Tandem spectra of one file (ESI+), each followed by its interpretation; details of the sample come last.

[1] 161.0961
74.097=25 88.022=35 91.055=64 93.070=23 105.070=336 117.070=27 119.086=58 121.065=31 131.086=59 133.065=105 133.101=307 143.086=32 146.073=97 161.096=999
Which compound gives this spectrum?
The ion is C11H13O+. tR 602 s.
Peak formulas, by exact mass: m/z 161.096 precursor; m/z 146.073 C10H10O+•; m/z 143.086 C11H11+ (H2O lost); m/z 133.101 C10H13+ (CO lost); m/z 133.065 C9H9O+ (C2H4 lost); m/z 131.086 C10H11+ (CH2O lost); m/z 121.065 C8H9O+ (C3H4 lost); m/z 119.086 C9H11+ (C2H2O lost); m/z 117.070 C9H9+ (C2H4O lost); m/z 105.070 C8H9+ (C3H4O lost); m/z 93.070 C7H9+ (C4H4O lost); m/z 91.055 C7H7+ (C4H6O lost)

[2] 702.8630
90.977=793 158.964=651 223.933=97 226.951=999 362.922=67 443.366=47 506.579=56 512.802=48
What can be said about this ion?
Not annotated. tR 754 s.

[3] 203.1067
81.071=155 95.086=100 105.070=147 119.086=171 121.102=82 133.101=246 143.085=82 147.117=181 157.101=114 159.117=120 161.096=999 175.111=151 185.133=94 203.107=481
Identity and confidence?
The ion is C13H15O2+. tR 602 s.
Peak formulas, by exact mass: m/z 203.107 precursor; m/z 175.111 C12H15O+ (CO lost); m/z 161.096 C11H13O+ (C2H2O lost); m/z 159.117 C12H15+ (CO2 lost); m/z 157.101 C12H13+ (CH2O2 lost); m/z 147.117 C11H15+ (C2O2 lost); m/z 143.085 C11H11+ (C2H4O2 lost); m/z 133.101 C10H13+ (C3H2O2 lost); m/z 121.102 C9H13+ (C4H2O2 lost); m/z 119.086 C9H11+ (C4H4O2 lost); m/z 105.070 C8H9+ (C5H6O2 lost); m/z 95.086 C7H11+; m/z 81.071 C6H9+

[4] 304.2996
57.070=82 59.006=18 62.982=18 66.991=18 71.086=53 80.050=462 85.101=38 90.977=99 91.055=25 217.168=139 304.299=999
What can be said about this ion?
[M]+ of C21H38N: Cetylpyridinium, CCCCCCCCCCCCCCCC[n+]1ccccc1, or an isomer much like it. tR 623 s.
Candidates for C21H38N [M]+, with the chance of each: 0.90 Cetylpyridinium, CCCCCCCCCCCCCCCC[n+]1ccccc1; 0.10 something else
Peak formulas, by exact mass: m/z 304.299 precursor; m/z 91.055 C7H7+; m/z 85.101 C6H13+; m/z 80.050 C5H6N+; m/z 71.086 C5H11+; m/z 57.070 C4H9+

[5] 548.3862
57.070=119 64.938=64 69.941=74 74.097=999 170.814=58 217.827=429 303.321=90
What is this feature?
No confident match or formula. tR 686 s.

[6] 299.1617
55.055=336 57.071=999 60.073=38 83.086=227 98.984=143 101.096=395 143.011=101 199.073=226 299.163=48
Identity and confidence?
Putatively Bis(2-butoxyethyl) hydrogen phosphate (C12H27O6P, [M+H]+): CCCCOCCOP(=O)(O)OCCOCCCC. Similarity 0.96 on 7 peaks. tR 604 s.
Peak formulas, by exact mass: m/z 299.163 precursor; m/z 199.073 C6H16O5P+; m/z 143.011 C2H8O5P+; m/z 101.096 C6H13O+; m/z 98.984 H4O4P+; m/z 83.086 C6H11+; m/z 57.071 C4H9+; m/z 55.055 C4H7+

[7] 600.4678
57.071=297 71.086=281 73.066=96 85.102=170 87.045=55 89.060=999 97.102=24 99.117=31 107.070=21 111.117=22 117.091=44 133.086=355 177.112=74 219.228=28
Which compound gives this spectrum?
Neutral formula C30H62O10 ([M+NH4]+); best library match Polidocanol, SMILES CCCCCCCCCCCCOCCOCCOCCOCCOCCOCCOCCOCCOCCO. Branching and double-bond position are not determined by this spectrum. tR 626 s.
Peak formulas, by exact mass: m/z 177.112 C8H17O4+; m/z 133.086 C6H13O3+; m/z 117.091 C6H13O2+; m/z 111.117 C8H15+; m/z 107.070 C4H11O3+; m/z 99.117 C7H15+; m/z 97.102 C7H13+; m/z 89.060 C4H9O2+; m/z 87.045 C4H7O2+; m/z 85.102 C6H13+; m/z 73.066 C4H9O+; m/z 71.086 C5H11+; m/z 57.071 C4H9+

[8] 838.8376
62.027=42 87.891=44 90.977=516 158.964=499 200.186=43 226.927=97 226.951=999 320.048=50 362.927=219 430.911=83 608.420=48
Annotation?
No confident match or formula. tR 785 s.

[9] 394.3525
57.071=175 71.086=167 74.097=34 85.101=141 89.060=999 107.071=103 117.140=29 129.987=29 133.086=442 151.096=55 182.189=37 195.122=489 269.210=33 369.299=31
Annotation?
Ion C21H48NO5+, likely [M+NH4]+ of C21H44O5; structure open. tR 638 s.
Candidates for C21H44O5 [M+NH4]+, with the chance of each: 0.30 2-[2-[2-(2-tridecoxyethoxy)ethoxy]ethoxy]ethanol, CCCCCCCCCCCCCOCCOCCOCCOCCO; 0.05 2-[2-[2-[2-(11-methyldodecoxy)ethoxy]ethoxy]ethoxy]ethanol, CC(C)CCCCCCCCCCOCCOCCOCCOCCO; 0.65 something else
Peak formulas, by exact mass: m/z 195.122 C8H19O5+; m/z 151.096 C6H15O4+; m/z 107.071 C4H11O3+; m/z 85.101 C6H13+; m/z 71.086 C5H11+; m/z 57.071 C4H9+

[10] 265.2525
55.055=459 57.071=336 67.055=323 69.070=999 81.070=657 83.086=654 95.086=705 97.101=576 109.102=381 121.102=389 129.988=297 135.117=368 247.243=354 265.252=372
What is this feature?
Ion C18H33O+, likely [M+H-H2O]+ of C18H34O2; structure open. tR 620 s.
Peak formulas, by exact mass: m/z 265.252 precursor; m/z 247.243 C18H31+ (H2O lost); m/z 135.117 C10H15+; m/z 121.102 C9H13+; m/z 109.102 C8H13+; m/z 97.101 C7H13+; m/z 95.086 C7H11+; m/z 83.086 C6H11+; m/z 81.070 C6H9+; m/z 69.070 C5H9+; m/z 67.055 C5H7+; m/z 57.071 C4H9+; m/z 55.055 C4H7+

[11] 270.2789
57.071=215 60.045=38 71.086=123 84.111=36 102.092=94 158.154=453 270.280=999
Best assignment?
Ion C17H36NO+, likely [M+H]+ of C17H35NO; structure open. tR 630 s.
Candidates for C17H35NO [M+H]+, with the chance of each: 0.28 N,N-bis(2-ethylhexyl)formamide, CCCCC(CC)CN(C=O)CC(CC)CCCC; 0.06 N,N-dioctylformamide, CCCCCCCCN(C=O)CCCCCCCC; 0.04 N-octylnonanamide, CCCCCCCCNC(=O)CCCCCCCC; 0.62 something else
Peak formulas, by exact mass: m/z 270.280 precursor; m/z 158.154 C9H20NO+; m/z 102.092 C5H12NO+; m/z 71.086 C5H11+; m/z 60.045 C2H6NO+; m/z 57.071 C4H9+

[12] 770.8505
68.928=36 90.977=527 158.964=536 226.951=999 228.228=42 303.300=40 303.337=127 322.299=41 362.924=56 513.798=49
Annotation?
Unassigned. tR 766 s.

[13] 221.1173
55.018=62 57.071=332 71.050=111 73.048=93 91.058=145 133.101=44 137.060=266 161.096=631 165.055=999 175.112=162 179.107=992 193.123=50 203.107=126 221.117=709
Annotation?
The ion is C13H17O3+. tR 602 s.
Peak formulas, by exact mass: m/z 221.117 precursor; m/z 203.107 C13H15O2+ (H2O lost); m/z 193.123 C12H17O2+ (CO lost); m/z 179.107 C11H15O2+ (C2H2O lost); m/z 175.112 C12H15O+ (CH2O2 lost); m/z 165.055 C9H9O3+ (C4H8 lost); m/z 161.096 C11H13O+ (C2H4O2 lost); m/z 137.060 C8H9O2+ (C5H8O lost); m/z 133.101 C10H13+ (C3H4O3 lost); m/z 71.050 C4H7O+; m/z 57.071 C4H9+; m/z 55.018 C3H3O+

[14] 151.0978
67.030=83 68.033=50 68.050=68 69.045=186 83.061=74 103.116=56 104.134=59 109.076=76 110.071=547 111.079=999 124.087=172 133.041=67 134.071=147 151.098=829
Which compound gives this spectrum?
The ion is C7H11N4+. tR 672 s.
Peak formulas, by exact mass: m/z 151.098 precursor; m/z 134.071 C7H8N3+ (NH3 lost); m/z 124.087 C6H10N3+ (HCN lost); m/z 110.071 C5H8N3+ (C2H3N lost); m/z 109.076 C6H9N2+ (CH2N2 lost); m/z 83.061 C4H7N2+ (C3H4N2 lost); m/z 69.045 C3H5N2+ (C4H6N2 lost); m/z 68.050 C4H6N+ (C3H5N3 lost); m/z 67.030 C3H3N2+ (C4H8N2 lost)

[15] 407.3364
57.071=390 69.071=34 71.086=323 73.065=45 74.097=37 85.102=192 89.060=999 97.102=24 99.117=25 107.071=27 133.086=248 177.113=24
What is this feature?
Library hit: Laureth-5; C22H46O6; [M+H]+; CCCCCCCCCCCCOCCOCCOCCOCCOCCO. Chain, branch and double-bond positions are not determined. tR 630 s.
Peak formulas, by exact mass: m/z 99.117 C7H15+; m/z 97.102 C7H13+; m/z 85.102 C6H13+; m/z 73.065 C4H9O+; m/z 71.086 C5H11+; m/z 69.071 C5H9+; m/z 57.071 C4H9+

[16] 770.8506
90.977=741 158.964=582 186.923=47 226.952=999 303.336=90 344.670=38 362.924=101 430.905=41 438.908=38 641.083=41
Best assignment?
No confident match or formula. tR 777 s.

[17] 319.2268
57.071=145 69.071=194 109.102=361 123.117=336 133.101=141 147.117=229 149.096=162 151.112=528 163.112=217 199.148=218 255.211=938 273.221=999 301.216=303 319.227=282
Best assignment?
The ion is C20H31O3+. Class: Prenol lipids. tR 610 s.
Peak formulas, by exact mass: m/z 319.227 precursor; m/z 301.216 C20H29O2+ (H2O lost); m/z 273.221 C19H29O+ (CH2O2 lost); m/z 255.211 C19H27+ (CH2O2 + H2O lost); m/z 199.148 C15H19+; m/z 163.112 C11H15O+; m/z 151.112 C10H15O+; m/z 149.096 C10H13O+; m/z 147.117 C11H15+; m/z 133.101 C10H13+; m/z 123.117 C9H15+; m/z 109.102 C8H13+; m/z 69.071 C5H9+; m/z 57.071 C4H9+

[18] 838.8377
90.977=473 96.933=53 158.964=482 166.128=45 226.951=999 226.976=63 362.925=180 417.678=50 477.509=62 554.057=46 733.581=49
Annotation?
No confident match or formula. tR 773 s.

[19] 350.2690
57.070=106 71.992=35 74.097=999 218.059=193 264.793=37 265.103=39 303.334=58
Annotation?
The ion is C21H36NO3+. tR 603 s.
Peak formulas, by exact mass: m/z 74.097 C4H12N+; m/z 57.070 C4H9+

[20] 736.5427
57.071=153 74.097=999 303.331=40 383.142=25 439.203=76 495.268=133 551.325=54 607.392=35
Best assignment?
No confident match or formula. tR 713 s.

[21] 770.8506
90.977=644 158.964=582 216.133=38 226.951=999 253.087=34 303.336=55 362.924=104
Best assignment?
Not annotated. tR 787 s.

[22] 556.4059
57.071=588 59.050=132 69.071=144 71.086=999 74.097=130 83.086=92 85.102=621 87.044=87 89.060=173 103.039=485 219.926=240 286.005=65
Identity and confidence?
Ion C27H58NO10+, likely [M+NH4]+ of C27H54O10; structure open. tR 598 s.
Peak formulas, by exact mass: m/z 103.039 C4H7O3+; m/z 89.060 C4H9O2+; m/z 87.044 C4H7O2+; m/z 85.102 C6H13+; m/z 83.086 C6H11+; m/z 71.086 C5H11+; m/z 69.071 C5H9+; m/z 59.050 C3H7O+; m/z 57.071 C4H9+

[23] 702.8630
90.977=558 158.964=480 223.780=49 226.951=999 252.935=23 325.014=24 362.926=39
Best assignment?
Unknown. tR 775 s.

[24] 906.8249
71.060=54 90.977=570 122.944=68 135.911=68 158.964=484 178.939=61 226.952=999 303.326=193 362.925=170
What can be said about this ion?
Unknown. tR 774 s.

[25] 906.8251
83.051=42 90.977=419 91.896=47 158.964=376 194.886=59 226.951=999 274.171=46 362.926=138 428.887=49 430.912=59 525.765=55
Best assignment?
Unknown. tR 785 s.

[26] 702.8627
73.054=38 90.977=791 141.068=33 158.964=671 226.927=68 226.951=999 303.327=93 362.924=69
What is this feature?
Unknown. tR 770 s.

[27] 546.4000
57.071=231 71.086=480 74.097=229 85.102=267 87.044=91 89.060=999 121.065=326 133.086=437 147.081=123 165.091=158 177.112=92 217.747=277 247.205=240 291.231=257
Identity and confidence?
The ion is C29H56NO8+. tR 617 s.
Peak formulas, by exact mass: m/z 165.091 C10H13O2+; m/z 147.081 C10H11O+; m/z 121.065 C8H9O+; m/z 87.044 C4H7O2+; m/z 85.102 C6H13+; m/z 71.086 C5H11+; m/z 57.071 C4H9+

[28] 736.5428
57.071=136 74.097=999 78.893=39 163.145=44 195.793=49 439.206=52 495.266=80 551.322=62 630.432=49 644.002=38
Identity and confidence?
Unknown. tR 702 s.

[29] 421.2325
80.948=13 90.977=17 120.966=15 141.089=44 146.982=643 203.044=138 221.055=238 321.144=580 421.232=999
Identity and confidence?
Ion C18H39NaO7P+, likely [M+Na]+ of C18H39O7P; structure open. tR 604 s.
Candidates for C18H39O7P [M+Na]+, with the chance of each: 0.17 Tri(butoxyethyl)phosphate, CCCCOCCOP(=O)(OCCOCCCC)OCCOCCCC; 0.83 something else
Peak formulas, by exact mass: m/z 421.232 precursor; m/z 321.144 C12H27NaO6P+; m/z 221.055 C6H15NaO5P+; m/z 203.044 C6H13NaO4P+; m/z 146.982 C2H5NaO4P+; m/z 141.089 C6H14NaO2+

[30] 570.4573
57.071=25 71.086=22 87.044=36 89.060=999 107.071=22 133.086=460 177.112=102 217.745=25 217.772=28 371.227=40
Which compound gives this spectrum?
Ion C29H64NO9+, likely [M+NH4]+ of C29H60O9; structure open. tR 635 s.
Candidates for C29H60O9 [M+NH4]+, with the chance of each: 0.26 CCCCCCCCCCCC(C)OCCOCCOCCOCCOCCOCCOCCOCCO; 0.14 CCCCCCCCCCCCCOCCOCCOCCOCCOCCOCCOCCOCCO; 0.04 CCCCCCCCCCC(CC)OCCOCCOCCOCCOCCOCCOCCOCCO (in silico); 0.03 CCCCCCC(CCCCCC)OCCOCCOCCOCCOCCOCCOCCOCCO (in silico); 0.53 something else
Peak formulas, by exact mass: m/z 371.227 C16H35O9+; m/z 177.112 C8H17O4+; m/z 133.086 C6H13O3+; m/z 89.060 C4H9O2+

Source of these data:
Source given for the study: environmental samples
Acquired on: Q Exactive HF
Preparation in this study: Solid phase extraction of river water on C18, HLB or PPL cartridges; analysis by LC-MS/MS on a Q Exactive HF.
Material: river water dissolved organic matter
Extract: PPL solid phase extraction
Dataset: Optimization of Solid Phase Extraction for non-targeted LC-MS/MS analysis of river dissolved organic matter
